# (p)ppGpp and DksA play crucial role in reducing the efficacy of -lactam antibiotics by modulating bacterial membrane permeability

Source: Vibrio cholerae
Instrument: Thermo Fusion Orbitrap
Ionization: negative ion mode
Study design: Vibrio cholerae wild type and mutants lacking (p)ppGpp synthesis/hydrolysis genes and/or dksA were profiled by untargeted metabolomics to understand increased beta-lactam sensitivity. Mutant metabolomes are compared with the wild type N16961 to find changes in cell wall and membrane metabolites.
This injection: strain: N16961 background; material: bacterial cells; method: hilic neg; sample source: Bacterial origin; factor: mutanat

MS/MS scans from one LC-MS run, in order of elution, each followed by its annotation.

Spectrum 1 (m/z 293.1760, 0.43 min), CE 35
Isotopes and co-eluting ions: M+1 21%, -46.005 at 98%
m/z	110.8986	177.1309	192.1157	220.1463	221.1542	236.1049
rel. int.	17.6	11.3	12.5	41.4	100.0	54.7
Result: The ion is C17H25O4-.
Fragment ions: m/z 192.1157 C12H16O2-•; m/z 220.1463 C14H20O2-•; m/z 221.1542 C14H21O2- (C3H4O2 lost); m/z 236.1049 C13H16O4-•

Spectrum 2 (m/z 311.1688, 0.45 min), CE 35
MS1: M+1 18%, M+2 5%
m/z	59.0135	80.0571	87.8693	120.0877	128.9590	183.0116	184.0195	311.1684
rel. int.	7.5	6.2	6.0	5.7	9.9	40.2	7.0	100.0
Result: Ion C17H27O3S-, likely [M-H]- of C17H28O3S; structure open.
Possible structures for C17H28O3S [M-H]- (probability): 4-undecan-3-ylbenzenesulfonic acid, CCCCCCCCC(CC)c1ccc(S(=O)(=O)O)cc1: 0.13; 4-undecan-6-ylbenzenesulfonic acid, CCCCCC(CCCCC)c1ccc(S(=O)(=O)O)cc1: 0.11; C11-LAS, CCCCCCC(CCCC)c1ccc(S(=O)(=O)O)cc1: 0.07; 4-undecan-2-ylbenzenesulfonic acid, CCCCCCCCCC(C)c1ccc(S(=O)(=O)O)cc1: 0.07; none of these: 0.62
Fragment ions: m/z 59.0135 C2H3O2-; m/z 183.0116 C8H7O3S-; m/z 184.0195 C8H8O3S-•; m/z 311.1684 precursor

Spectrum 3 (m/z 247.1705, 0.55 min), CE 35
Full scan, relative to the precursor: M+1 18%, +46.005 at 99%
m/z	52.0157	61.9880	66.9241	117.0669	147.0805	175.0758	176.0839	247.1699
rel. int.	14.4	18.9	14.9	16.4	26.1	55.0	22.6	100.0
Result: The ion is C16H23O2-.
Fragment ions: m/z 147.0805 C10H11O-; m/z 175.0758 C11H11O2- (C5H12 lost); m/z 176.0839 C11H12O2-•; m/z 247.1699 precursor

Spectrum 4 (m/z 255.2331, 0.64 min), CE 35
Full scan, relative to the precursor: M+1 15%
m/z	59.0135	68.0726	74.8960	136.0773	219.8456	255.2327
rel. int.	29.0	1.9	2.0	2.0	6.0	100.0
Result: The ion is C16H31O2-.
Possible structures for C16H32O2 [M-H]- (probability): tetradecan-2-yl acetate, CCCCCCCCCCCCC(C)OC(C)=O: 0.09; Tetradecyl acetate, CCCCCCCCCCCCCCOC(C)=O: 0.06; tetradecan-6-yl acetate, CCCCCCCCC(CCCCC)OC(C)=O: 0.06; tetradecan-7-yl acetate, CCCCCCCC(CCCCCC)OC(C)=O: 0.05; none of these: 0.74
Fragment ions: m/z 59.0135 C2H3O2-; m/z 255.2327 precursor

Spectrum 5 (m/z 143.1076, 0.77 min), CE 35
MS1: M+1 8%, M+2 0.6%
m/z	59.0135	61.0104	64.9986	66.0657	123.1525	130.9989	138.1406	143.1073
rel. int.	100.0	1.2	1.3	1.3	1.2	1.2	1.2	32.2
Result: Ion C8H15O2-, likely [M-H]- of C8H16O2; structure open.
Possible structures for C8H16O2 [M-H]- (probability): Hexyl acetate, CCCCCCOC(C)=O: 0.25; none of these: 0.75
Fragment ions: m/z 59.0135 C2H3O2- (C6H12 lost); m/z 143.1073 precursor

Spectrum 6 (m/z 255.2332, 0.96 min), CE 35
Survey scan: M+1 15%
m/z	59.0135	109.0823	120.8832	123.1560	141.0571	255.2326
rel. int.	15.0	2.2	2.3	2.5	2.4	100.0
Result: The ion is C16H31O2-. Possibly formed in the source.
Fragment ions: m/z 59.0135 C2H3O2-; m/z 255.2326 precursor

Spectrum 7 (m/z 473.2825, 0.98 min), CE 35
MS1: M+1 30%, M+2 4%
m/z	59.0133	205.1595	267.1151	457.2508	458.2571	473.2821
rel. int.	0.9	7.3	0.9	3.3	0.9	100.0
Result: Ion C28H42O4P-, likely [M-H]- of C28H43O4P; structure open.
Possible structures for C28H43O4P [M-H]- (probability): bis(2,4-ditert-butylphenyl) hydrogen phosphate, CC(C)(C)c1ccc(OP(=O)(O)Oc2ccc(C(C)(C)C)cc2C(C)(C)C)c(C(C)(C)C)c1: 0.44; bis(3,5-ditert-butyl-4-hydroxyphenyl)phosphinic acid, CC(C)(C)c1cc(P(=O)(O)c2cc(C(C)(C)C)c(O)c(C(C)(C)C)c2)cc(C(C)(C)C)c1O: 0.11; bis(3,5-ditert-butylphenyl) hydrogen phosphate, CC(C)(C)c1cc(OP(=O)(O)Oc2cc(C(C)(C)C)cc(C(C)(C)C)c2)cc(C(C)(C)C)c1: 0.04; none of these: 0.41
Fragment ions: m/z 205.1595 C14H21O-; m/z 267.1151 C14H20O3P-; m/z 457.2508 C27H38O4P- (CH4 lost); m/z 473.2821 precursor

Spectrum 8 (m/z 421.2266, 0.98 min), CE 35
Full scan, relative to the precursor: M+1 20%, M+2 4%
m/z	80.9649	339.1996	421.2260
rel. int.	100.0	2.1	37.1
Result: Ion C20H37O7S-, likely [M-H]- of C20H38O7S; structure open.
Possible structures for C20H38O7S [M-H]- (probability): Docusate, CCCCC(CC)COC(=O)CC(C(=O)OCC(CC)CCCC)S(=O)(=O)O: 0.30; 1,4-dioctoxy-1,4-dioxobutane-2-sulfonic acid, CCCCCCCCOC(=O)CC(C(=O)OCCCCCCCC)S(=O)(=O)O: 0.08; CC(COC(=O)CC(C(=O)OCC(C)CC(C)(C)C)S(=O)(=O)O)CC(C)(C)C: 0.07; 1,4-di(octan-4-yloxy)-1,4-dioxobutane-2-sulfonic acid, CCCCC(CCC)OC(=O)CC(C(=O)OC(CCC)CCCC)S(=O)(=O)O: 0.04; 2,3-bis(2-ethylhexyl)-2-sulfobutanedioic acid, CCCCC(CC)CC(C(=O)O)C(CC(CC)CCCC)(C(=O)O)S(=O)(=O)O: 0.04; none of these: 0.47
Fragment ions: m/z 80.9649 HO3S-; m/z 421.2260 precursor

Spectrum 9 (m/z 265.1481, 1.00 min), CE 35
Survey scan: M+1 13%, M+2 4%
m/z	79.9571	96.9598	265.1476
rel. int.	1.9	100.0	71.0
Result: [M-H]- of C12H26O4S: Dodecyl sulfate, CCCCCCCCCCCCOS(=O)(=O)O, or an isomer much like it.
Possible structures for C12H26O4S [M-H]- (probability): Dodecyl sulfate, CCCCCCCCCCCCOS(=O)(=O)O: 0.91; none of these: 0.09
Fragment ions: m/z 96.9598 HO4S-; m/z 265.1476 precursor

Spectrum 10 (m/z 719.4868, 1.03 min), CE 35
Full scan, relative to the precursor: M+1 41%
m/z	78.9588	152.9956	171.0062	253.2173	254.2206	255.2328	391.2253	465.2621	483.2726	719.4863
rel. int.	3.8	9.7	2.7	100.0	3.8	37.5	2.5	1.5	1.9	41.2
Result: phosphatidylglycerol (or its isomer BMP); PG 16:0_16:1; C38H73O10P; [M-H]-.
Fragment ions: m/z 152.9956 C3H6O5P-; m/z 253.2173 C16H29O2-; m/z 255.2328 C16H31O2-; m/z 719.4863 precursor

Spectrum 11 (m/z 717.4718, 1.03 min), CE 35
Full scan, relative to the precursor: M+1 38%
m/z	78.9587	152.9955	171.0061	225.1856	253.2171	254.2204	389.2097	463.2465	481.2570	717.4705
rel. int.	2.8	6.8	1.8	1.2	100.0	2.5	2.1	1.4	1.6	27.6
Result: [M-H]- of PG 16:1_16:1, C38H71O10P (rule-based lipid annotation).
Fragment ions: m/z 152.9955 C3H6O5P-; m/z 253.2171 C16H29O2-; m/z 717.4705 precursor

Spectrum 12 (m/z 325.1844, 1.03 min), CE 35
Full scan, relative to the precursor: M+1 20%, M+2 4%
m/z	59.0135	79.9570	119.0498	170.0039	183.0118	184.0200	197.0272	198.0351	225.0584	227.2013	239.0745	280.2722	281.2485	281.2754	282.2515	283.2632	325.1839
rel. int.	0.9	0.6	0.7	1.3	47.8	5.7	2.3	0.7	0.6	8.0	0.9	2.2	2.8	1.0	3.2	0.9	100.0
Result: Ion C18H29O3S-, likely [M-H]- of C18H30O3S; structure open. Likely class: Benzene and substituted derivatives.
Possible structures for C18H30O3S [M-H]- (probability): 4-dodecan-3-ylbenzenesulfonic acid, CCCCCCCCCC(CC)c1ccc(S(=O)(=O)O)cc1: 0.11; 4-dodecan-2-ylbenzenesulfonic acid, CCCCCCCCCCC(C)c1ccc(S(=O)(=O)O)cc1: 0.05; 4-dodecan-6-ylbenzenesulfonic acid, CCCCCCC(CCCCC)c1ccc(S(=O)(=O)O)cc1: 0.04; Dodecylbenzenesulfonic acid, CCCCCCCCCCCCc1ccc(S(=O)(=O)O)cc1: 0.04; none of these: 0.76
Fragment ions: m/z 183.0118 C8H7O3S-; m/z 184.0200 C8H8O3S-•; m/z 197.0272 C9H9O3S-; m/z 227.2013 C14H27O2- (C4H2OS lost); m/z 325.1839 precursor

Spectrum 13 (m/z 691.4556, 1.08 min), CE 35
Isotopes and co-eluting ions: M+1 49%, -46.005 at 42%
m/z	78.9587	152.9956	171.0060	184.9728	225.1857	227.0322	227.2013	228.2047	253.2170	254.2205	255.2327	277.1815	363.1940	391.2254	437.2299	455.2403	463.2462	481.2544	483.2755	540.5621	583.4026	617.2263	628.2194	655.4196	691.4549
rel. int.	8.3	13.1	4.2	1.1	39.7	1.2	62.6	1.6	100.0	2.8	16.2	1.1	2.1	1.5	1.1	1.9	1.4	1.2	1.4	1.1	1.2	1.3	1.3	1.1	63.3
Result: Level 3: PG 14:0_16:1 | C36H69O10P | [M-H]-.
Fragment ions: m/z 78.9587 O3P-; m/z 152.9956 C3H6O5P-; m/z 171.0060 C3H8O6P-; m/z 225.1857 C14H25O2-; m/z 227.2013 C14H27O2-; m/z 253.2170 C16H29O2-; m/z 255.2327 C16H31O2-; m/z 691.4549 precursor

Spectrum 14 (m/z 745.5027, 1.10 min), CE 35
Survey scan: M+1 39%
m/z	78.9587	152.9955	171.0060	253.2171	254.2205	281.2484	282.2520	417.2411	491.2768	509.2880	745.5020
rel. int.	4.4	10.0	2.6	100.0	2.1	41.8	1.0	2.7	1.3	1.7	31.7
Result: Level 3: PG 16:1_18:1 | C40H75O10P | [M-H]-.
Fragment ions: m/z 78.9587 O3P-; m/z 152.9955 C3H6O5P-; m/z 253.2171 C16H29O2-; m/z 281.2484 C18H33O2-; m/z 745.5020 precursor

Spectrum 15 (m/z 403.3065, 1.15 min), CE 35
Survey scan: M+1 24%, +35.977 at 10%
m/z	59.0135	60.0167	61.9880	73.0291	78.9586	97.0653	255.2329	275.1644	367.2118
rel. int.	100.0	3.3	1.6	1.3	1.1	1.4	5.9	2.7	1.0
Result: Tentative composition C22H43O6-.
Fragment ions: m/z 59.0135 C2H3O2-; m/z 255.2329 C16H31O2-

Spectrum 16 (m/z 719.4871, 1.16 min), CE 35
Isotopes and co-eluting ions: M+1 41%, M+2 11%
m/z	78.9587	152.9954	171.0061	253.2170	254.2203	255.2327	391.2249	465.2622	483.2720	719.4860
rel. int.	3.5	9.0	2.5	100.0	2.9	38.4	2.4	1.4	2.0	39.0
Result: Fragments are those of a phosphatidylglycerol (or its isomer BMP). Mass fits PG 16:0_16:1, C38H73O10P, as [M-H]-.
Fragment ions: m/z 152.9954 C3H6O5P-; m/z 253.2170 C16H29O2-; m/z 255.2327 C16H31O2-; m/z 719.4860 precursor

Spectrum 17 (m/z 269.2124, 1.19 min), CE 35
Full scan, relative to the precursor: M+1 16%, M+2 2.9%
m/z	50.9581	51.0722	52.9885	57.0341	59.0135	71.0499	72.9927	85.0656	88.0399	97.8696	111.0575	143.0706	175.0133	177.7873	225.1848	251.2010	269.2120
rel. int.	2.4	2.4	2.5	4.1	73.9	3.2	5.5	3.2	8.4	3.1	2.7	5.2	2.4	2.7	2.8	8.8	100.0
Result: The ion is C16H29O3-.
Fragment ions: m/z 57.0341 C3H5O-; m/z 59.0135 C2H3O2-; m/z 71.0499 C4H7O-; m/z 72.9927 C2HO3-; m/z 85.0656 C5H9O-; m/z 143.0706 C7H11O3-; m/z 251.2010 C16H27O2- (H2O lost); m/z 269.2120 precursor

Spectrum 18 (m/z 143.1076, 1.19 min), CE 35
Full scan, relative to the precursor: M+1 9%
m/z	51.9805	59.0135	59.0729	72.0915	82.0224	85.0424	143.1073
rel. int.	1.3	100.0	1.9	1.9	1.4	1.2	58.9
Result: Ion C8H15O2-, likely [M-H]- of C8H16O2; structure open.
Possible structures for C8H16O2 [M-H]- (probability): Hexyl acetate, CCCCCCOC(C)=O: 0.25; none of these: 0.75
Fragment ions: m/z 59.0135 C2H3O2- (C6H12 lost); m/z 143.1073 precursor
